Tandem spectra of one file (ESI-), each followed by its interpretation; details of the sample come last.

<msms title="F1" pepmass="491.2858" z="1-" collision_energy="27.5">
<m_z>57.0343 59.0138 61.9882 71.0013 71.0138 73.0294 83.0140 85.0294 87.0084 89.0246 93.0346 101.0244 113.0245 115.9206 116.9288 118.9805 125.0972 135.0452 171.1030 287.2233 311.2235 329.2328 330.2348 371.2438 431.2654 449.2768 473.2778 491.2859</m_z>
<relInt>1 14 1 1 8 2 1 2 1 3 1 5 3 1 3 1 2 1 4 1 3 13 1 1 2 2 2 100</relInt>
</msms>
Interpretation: The ion is C24H43O10-.
Peak formulas, by exact mass: 491.2859 precursor; 473.2778 C24H41O9- (loss of H2O); 449.2768 C22H41O9- (loss of C2H2O); 431.2654 C22H39O8- (loss of C2H4O2); 371.2438 C20H35O6-; 311.2235 C18H31O4-; 287.2233 C16H31O4-; 171.1030 C9H15O3-; 135.0452 C8H7O2-; 125.0972 C8H13O-; 113.0245 C5H5O3-; 101.0244 C4H5O3-; 93.0346 C6H5O-; 89.0246 C3H5O3-; 87.0084 C3H3O3-; 85.0294 C4H5O2-; 83.0140 C4H3O2-; 73.0294 C3H5O2-; 71.0138 C3H3O2-; 59.0138 C2H3O2-; 57.0343 C3H5O-

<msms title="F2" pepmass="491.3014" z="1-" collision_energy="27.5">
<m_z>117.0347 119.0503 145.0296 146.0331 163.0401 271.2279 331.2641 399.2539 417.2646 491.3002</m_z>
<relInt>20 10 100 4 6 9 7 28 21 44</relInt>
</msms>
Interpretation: The ion is C28H43O7-.
Peak formulas, by exact mass: 491.3002 precursor; 417.2646 C25H37O5- (loss of C3H6O2); 399.2539 C25H35O4- (loss of C3H8O3); 331.2641 C22H35O2-; 271.2279 C16H31O3-; 163.0401 C9H7O3-; 145.0296 C9H5O2-; 119.0503 C8H7O-; 117.0347 C8H5O-

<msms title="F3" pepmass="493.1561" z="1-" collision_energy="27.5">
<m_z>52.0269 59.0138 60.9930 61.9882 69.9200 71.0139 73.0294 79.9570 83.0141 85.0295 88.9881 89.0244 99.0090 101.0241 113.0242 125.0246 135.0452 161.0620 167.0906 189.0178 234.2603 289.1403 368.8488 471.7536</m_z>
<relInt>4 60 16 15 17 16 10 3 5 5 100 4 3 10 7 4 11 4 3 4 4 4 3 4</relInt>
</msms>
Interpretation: The ion is C20H29O14-.
Peak formulas, by exact mass: 135.0452 C8H7O2-; 113.0242 C5H5O3-; 101.0241 C4H5O3-; 89.0244 C3H5O3-; 88.9881 C2HO4-; 85.0295 C4H5O2-; 83.0141 C4H3O2-; 73.0294 C3H5O2-; 71.0139 C3H3O2-; 60.9930 CHO3-; 59.0138 C2H3O2-

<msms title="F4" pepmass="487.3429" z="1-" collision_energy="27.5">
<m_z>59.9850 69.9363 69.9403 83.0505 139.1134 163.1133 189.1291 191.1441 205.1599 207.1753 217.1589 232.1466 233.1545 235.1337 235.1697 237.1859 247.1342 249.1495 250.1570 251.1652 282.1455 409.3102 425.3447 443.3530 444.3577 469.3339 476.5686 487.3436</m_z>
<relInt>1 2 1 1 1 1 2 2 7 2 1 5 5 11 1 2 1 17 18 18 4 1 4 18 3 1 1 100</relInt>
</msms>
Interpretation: Likely formula C30H48O5 ([M-H]-, ion C30H47O5-).
Peak formulas, by exact mass: 487.3436 precursor; 469.3339 C30H45O4- (loss of H2O); 443.3530 C29H47O3- (loss of CO2); 425.3447 C29H45O2- (loss of CH2O3); 251.1652 C15H23O3-; 249.1495 C15H21O3-; 247.1342 C15H19O3-; 237.1859 C15H25O2-; 235.1337 C14H19O3-; 233.1545 C15H21O2-; 232.1466 C15H20O2-•; 207.1753 C14H23O-; 205.1599 C14H21O-; 191.1441 C13H19O-; 189.1291 C13H17O-; 163.1133 C11H15O-; 139.1134 C9H15O-; 83.0505 C5H7O-

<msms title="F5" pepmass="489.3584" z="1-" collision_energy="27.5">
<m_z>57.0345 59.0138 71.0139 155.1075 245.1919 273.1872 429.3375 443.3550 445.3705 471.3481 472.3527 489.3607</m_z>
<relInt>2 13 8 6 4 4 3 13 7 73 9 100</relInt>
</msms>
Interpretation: The ion is C30H49O5-.
Peak formulas, by exact mass: 489.3607 precursor; 471.3481 C30H47O4- (loss of H2O); 445.3705 C29H49O3- (loss of CO2); 443.3550 C29H47O3- (loss of CH2O2); 429.3375 C28H45O3- (loss of C2H4O2); 273.1872 C18H25O2-; 245.1919 C17H25O-; 155.1075 C9H15O2-; 71.0139 C3H3O2-; 59.0138 C2H3O2-

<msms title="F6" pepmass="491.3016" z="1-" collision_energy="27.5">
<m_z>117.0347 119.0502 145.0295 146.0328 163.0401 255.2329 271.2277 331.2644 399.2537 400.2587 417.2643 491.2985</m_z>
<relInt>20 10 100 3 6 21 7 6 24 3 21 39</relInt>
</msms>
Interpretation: The ion is C28H43O7-. Likely class: Cinnamic acids and derivatives.
Peak formulas, by exact mass: 491.2985 precursor; 331.2644 C22H35O2-; 271.2277 C16H31O3-; 255.2329 C16H31O2-; 163.0401 C9H7O3-; 145.0295 C9H5O2-; 119.0502 C8H7O-; 117.0347 C8H5O-

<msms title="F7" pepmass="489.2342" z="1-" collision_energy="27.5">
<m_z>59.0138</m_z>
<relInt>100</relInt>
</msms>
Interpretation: The ion is C23H37O11-.
Peak formulas, by exact mass: 59.0138 C2H3O2-

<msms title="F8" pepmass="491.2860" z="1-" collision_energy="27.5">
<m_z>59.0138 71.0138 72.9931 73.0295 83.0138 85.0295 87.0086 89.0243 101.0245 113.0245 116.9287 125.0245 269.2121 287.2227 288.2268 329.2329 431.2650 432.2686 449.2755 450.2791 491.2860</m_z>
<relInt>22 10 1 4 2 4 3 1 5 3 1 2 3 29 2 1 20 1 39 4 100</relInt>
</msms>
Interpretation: The ion is C24H43O10-.
Peak formulas, by exact mass: 491.2860 precursor; 449.2755 C22H41O9- (loss of C2H2O); 431.2650 C22H39O8- (loss of C2H4O2); 287.2227 C16H31O4-; 269.2121 C16H29O3-; 125.0245 C6H5O3-; 113.0245 C5H5O3-; 101.0245 C4H5O3-; 87.0086 C3H3O3-; 85.0295 C4H5O2-; 83.0138 C4H3O2-; 73.0295 C3H5O2-; 71.0138 C3H3O2-; 59.0138 C2H3O2-

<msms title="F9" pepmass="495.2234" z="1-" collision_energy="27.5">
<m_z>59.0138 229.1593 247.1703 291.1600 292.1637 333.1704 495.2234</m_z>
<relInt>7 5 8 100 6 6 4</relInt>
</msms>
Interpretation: Likely formula C25H36O10 ([M-H]-, ion C25H35O10-).
Peak formulas, by exact mass: 495.2234 precursor; 291.1600 C17H23O4-; 247.1703 C16H23O2-; 59.0138 C2H3O2-

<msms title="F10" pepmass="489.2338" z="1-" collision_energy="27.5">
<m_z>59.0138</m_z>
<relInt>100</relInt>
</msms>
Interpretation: The ion is C23H37O11-.
Peak formulas, by exact mass: 59.0138 C2H3O2-

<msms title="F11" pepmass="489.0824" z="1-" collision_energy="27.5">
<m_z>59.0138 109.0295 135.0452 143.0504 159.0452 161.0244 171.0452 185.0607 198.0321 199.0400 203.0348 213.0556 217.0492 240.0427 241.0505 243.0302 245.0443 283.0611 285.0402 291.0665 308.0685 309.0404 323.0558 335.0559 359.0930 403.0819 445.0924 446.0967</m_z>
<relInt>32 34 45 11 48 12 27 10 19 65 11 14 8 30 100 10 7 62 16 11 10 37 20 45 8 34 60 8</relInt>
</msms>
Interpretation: Likely formula C26H18O10 ([M-H]-, ion C26H17O10-).
Possible structures for C26H18O10 [M-H]- (probability): O=c1cc(O)cc(C=Cc2cc(O)c(O)cc2-c2c(O)cc(C=Cc3ccc(O)c(O)c3)oc2=O)o1 0.13; Hypholomine B, O=c1cc(O)cc(C2c3c(cc(C=Cc4ccc(O)c(O)c4)oc3=O)OC2c2ccc(O)c(O)c2)o1 0.12; not listed 0.75
Peak formulas, by exact mass: 359.0930 C22H15O5-; 335.0559 C19H11O6-; 309.0404 C17H9O6-; 291.0665 C18H11O4-; 285.0402 C15H9O6-; 283.0611 C16H11O5-; 243.0302 C13H7O5-; 241.0505 C14H9O4-; 240.0427 C14H8O4-•; 213.0556 C13H9O3-; 203.0348 C11H7O4-; 199.0400 C12H7O3-; 185.0607 C12H9O2-; 171.0452 C11H7O2-; 161.0244 C9H5O3-; 159.0452 C10H7O2-; 143.0504 C10H7O-; 135.0452 C8H7O2-; 109.0295 C6H5O2-; 59.0138 C2H3O2-

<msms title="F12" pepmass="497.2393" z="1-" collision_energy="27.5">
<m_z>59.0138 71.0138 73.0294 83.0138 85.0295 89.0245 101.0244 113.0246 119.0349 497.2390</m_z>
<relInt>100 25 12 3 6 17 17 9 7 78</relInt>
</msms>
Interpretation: Likely formula C25H38O10 ([M-H]-, ion C25H37O10-).
Peak formulas, by exact mass: 497.2390 precursor; 119.0349 C4H7O4-; 113.0246 C5H5O3-; 101.0244 C4H5O3-; 89.0245 C3H5O3-; 85.0295 C4H5O2-; 73.0294 C3H5O2-; 71.0138 C3H3O2-; 59.0138 C2H3O2-

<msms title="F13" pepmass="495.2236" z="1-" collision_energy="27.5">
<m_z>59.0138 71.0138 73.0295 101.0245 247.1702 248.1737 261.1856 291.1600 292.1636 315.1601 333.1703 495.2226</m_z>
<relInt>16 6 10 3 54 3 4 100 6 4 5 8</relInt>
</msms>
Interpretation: Likely formula C25H36O10 ([M-H]-, ion C25H35O10-).
Peak formulas, by exact mass: 495.2226 precursor; 315.1601 C19H23O4-; 291.1600 C17H23O4-; 247.1702 C16H23O2-; 73.0295 C3H5O2-; 71.0138 C3H3O2-; 59.0138 C2H3O2-

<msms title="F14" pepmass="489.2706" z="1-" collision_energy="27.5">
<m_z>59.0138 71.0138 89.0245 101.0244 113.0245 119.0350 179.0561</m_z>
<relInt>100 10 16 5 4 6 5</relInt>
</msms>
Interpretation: The ion is C24H41O10-.
Peak formulas, by exact mass: 179.0561 C6H11O6-; 119.0350 C4H7O4-; 113.0245 C5H5O3-; 101.0244 C4H5O3-; 89.0245 C3H5O3-; 71.0138 C3H3O2-; 59.0138 C2H3O2-

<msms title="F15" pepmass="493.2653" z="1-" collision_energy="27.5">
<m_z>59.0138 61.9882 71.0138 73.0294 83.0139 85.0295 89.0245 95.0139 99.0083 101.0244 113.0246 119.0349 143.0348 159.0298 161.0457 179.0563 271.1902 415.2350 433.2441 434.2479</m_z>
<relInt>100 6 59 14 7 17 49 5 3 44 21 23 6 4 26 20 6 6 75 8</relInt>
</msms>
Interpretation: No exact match. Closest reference: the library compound, CC(C)CCC1(O)C(=O)C(C)(C)C(OC2OC(CO)C(O)C(O)C2O)C(C)(C)C1O ([M+HCOO]- 479.2498), shifted by +14.0157 (+CH2). (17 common, 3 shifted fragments) So [M+HCOO]- of C22H40O9. Likely change: one more CH2 (methylated form or homolog). Treat the relationship as a lead only.
Peak formulas, by exact mass: 433.2441 C21H37O9- (loss of C2H4O2); 179.0563 C6H11O6-; 161.0457 C6H9O5-; 159.0298 C6H7O5-; 143.0348 C6H7O4-; 119.0349 C4H7O4-; 113.0246 C5H5O3-; 101.0244 C4H5O3-; 95.0139 C5H3O2-; 89.0245 C3H5O3-; 85.0295 C4H5O2-; 83.0139 C4H3O2-; 73.0294 C3H5O2-; 71.0138 C3H3O2-; 59.0138 C2H3O2-

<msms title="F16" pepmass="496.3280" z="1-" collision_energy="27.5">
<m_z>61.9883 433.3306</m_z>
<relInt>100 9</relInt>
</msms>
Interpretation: The ion is C27H46NO7-.

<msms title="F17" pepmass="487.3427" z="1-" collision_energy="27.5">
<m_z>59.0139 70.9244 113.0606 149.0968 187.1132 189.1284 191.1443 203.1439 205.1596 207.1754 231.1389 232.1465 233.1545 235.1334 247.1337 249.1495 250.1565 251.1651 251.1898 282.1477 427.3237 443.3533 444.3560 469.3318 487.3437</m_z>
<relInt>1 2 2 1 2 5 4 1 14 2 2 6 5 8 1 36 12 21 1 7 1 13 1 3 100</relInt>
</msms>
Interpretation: Likely formula C30H48O5 ([M-H]-, ion C30H47O5-).
Peak formulas, by exact mass: 487.3437 precursor; 443.3533 C29H47O3- (loss of CO2); 427.3237 C28H43O3- (loss of C2H4O2); 282.1477 C15H22O5-•; 251.1651 C15H23O3-; 249.1495 C15H21O3-; 233.1545 C15H21O2-; 232.1465 C15H20O2-•; 231.1389 C15H19O2-; 207.1754 C14H23O-; 205.1596 C14H21O-; 191.1443 C13H19O-; 189.1284 C13H17O-; 187.1132 C13H15O-; 113.0606 C6H9O2-

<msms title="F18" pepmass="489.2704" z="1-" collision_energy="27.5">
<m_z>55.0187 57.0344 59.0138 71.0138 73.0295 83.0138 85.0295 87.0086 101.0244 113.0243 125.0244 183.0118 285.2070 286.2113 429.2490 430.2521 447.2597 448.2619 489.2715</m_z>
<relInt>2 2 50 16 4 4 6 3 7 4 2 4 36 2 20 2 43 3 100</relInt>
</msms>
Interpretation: The ion is C24H41O10-.
Peak formulas, by exact mass: 489.2715 precursor; 447.2597 C22H39O9- (loss of C2H2O); 285.2070 C16H29O4-; 113.0243 C5H5O3-; 101.0244 C4H5O3-; 87.0086 C3H3O3-; 85.0295 C4H5O2-; 83.0138 C4H3O2-; 73.0295 C3H5O2-; 71.0138 C3H3O2-; 59.0138 C2H3O2-

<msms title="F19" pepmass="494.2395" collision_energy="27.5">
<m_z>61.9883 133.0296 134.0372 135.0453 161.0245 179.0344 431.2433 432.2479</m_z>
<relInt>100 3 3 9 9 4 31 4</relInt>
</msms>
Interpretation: No annotation.

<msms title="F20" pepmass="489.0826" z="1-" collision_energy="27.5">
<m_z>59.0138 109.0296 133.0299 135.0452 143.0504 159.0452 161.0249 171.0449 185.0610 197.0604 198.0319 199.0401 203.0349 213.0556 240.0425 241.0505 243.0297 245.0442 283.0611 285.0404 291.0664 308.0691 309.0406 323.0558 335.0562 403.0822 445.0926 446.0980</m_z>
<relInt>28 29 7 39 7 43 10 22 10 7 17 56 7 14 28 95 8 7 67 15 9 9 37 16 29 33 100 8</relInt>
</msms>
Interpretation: Likely formula C26H18O10 ([M-H]-, ion C26H17O10-).
Possible structures for C26H18O10 [M-H]- (probability): O=c1cc(O)cc(C=Cc2cc(O)c(O)cc2-c2c(O)cc(C=Cc3ccc(O)c(O)c3)oc2=O)o1 0.13; Hypholomine B, O=c1cc(O)cc(C2c3c(cc(C=Cc4ccc(O)c(O)c4)oc3=O)OC2c2ccc(O)c(O)c2)o1 0.12; not listed 0.75
Peak formulas, by exact mass: 445.0926 C25H17O8- (loss of CO2); 403.0822 C23H15O7- (loss of C3H2O3); 335.0562 C19H11O6-; 309.0406 C17H9O6-; 291.0664 C18H11O4-; 285.0404 C15H9O6-; 283.0611 C16H11O5-; 243.0297 C13H7O5-; 241.0505 C14H9O4-; 240.0425 C14H8O4-•; 213.0556 C13H9O3-; 203.0349 C11H7O4-; 199.0401 C12H7O3-; 197.0604 C13H9O2-; 185.0610 C12H9O2-; 171.0449 C11H7O2-; 161.0249 C9H5O3-; 159.0452 C10H7O2-; 143.0504 C10H7O-; 135.0452 C8H7O2-; 133.0299 C8H5O2-; 109.0296 C6H5O2-; 59.0138 C2H3O2-

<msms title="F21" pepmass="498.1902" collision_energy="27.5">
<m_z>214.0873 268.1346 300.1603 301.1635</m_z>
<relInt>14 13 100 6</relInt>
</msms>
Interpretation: No annotation.

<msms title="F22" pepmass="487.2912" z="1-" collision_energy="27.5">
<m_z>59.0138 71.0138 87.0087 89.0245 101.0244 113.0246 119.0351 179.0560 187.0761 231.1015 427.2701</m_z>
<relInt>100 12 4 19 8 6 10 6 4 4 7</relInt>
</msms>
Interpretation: Ion formula probably C25H43O9-.
Peak formulas, by exact mass: 427.2701 C23H39O7- (loss of C2H4O2); 179.0560 C6H11O6-; 119.0351 C4H7O4-; 113.0246 C5H5O3-; 101.0244 C4H5O3-; 89.0245 C3H5O3-; 71.0138 C3H3O2-; 59.0138 C2H3O2-

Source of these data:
Species named by the depositors: Adiantum capillus-veneris
MS platform: Q Exactive
Project: Reference metabolome of Adiantum capillus-veneris, several tissues, redundant spectra removed
